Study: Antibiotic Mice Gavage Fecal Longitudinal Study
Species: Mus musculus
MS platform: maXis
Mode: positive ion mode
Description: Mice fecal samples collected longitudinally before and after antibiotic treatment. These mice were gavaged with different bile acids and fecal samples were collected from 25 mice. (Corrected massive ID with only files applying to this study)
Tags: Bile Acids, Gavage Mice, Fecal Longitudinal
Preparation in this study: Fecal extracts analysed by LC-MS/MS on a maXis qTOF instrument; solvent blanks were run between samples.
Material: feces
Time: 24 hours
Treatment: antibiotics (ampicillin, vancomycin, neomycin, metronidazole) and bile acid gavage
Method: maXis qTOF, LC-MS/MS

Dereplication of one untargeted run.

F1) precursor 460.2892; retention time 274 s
277.2136:173 227.1395:134 226.1691:82 210.1355:74 209.1321:129[C16H17+] 208.0645:145 199.1492:143[C15H19+] 173.1373:74 170.1160:72 165.1195:74 157.1020:87[C12H13+] 149.1241:74 148.0600:518[C5H10NO4+] 147.1180:107 139.0900:74 132.0901:71 131.0511:199 130.0503:999[C5H8NO3+] 126.0228:259 121.1018:71[C9H13+] 120.0841:74 116.0746:66 109.1013:92[C8H13+] 107.0843:80 105.0706:80[C8H9+] 102.0536:285 95.0829:129 84.0459:353
Result: Composition C23H42NO8+; not identified further. Estimated probability 0.90.

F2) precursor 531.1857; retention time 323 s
529.3120:31 355.1555:47[C21H23O5+] 299.0888:144 197.0451:110[C9H9O5+] 182.0577:44 181.0323:32 180.0350:53 179.0339:999[C9H7O4+] 116.0709:52 84.0816:37
Result: Composition C27H31O11+; not identified further. Estimated probability 0.94.

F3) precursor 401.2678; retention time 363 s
337.1949:55 247.9307:51 211.1502:60 205.1224:51[C13H17O2+] 203.1032:53 193.1259:64 191.1076:274[C12H15O2+] 189.0912:64[C12H13O2+] 177.0884:136 175.1270:69 165.0900:59 163.0740:60 152.0796:135 151.0750:999[C9H11O2+] 149.1020:54 147.1175:126[C11H15+] 142.0406:53 135.1180:77 135.0808:56[C9H11O+] 133.1016:80[C10H13+] 123.0812:78[C8H11O+] 122.1105:53 121.1076:55 115.0522:59 111.0800:50[C7H11O+] 109.1027:69 107.0839:163 91.0547:94[C7H7+]
Result: Composition C25H37O4+; not identified further. Estimated probability 0.99.
Ranked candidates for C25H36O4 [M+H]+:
11'-carboxy-gamma-tocotrienol, CC(=CCCC1(C)CCc2cc(O)c(C)c(C)c2O1)CCC=C(C)CCC(=O)O, p=16%
other, p=84%

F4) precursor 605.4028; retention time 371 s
476.1848:56 429.2910:54 343.1792:47 341.1221:107[C16H21O8+] 335.2252:43 293.2110:65[C18H29O3+] 288.1488:43 285.2223:49[C20H29O+] 279.0275:44 237.1525:56 234.1975:52 231.1186:50 227.1759:44 219.1787:42 191.1042:44 186.1303:42 179.0953:41 177.1239:50 166.0983:141[C10H14O2+•] 165.0903:999[C10H13O2+] 158.1021:52 151.0738:66 141.0155:72 137.1322:40[C10H17+] 135.1190:95 123.1156:76 86.0980:46 83.0513:62
Result: Composition C35H57O8+; not identified further. Estimated probability 0.94.
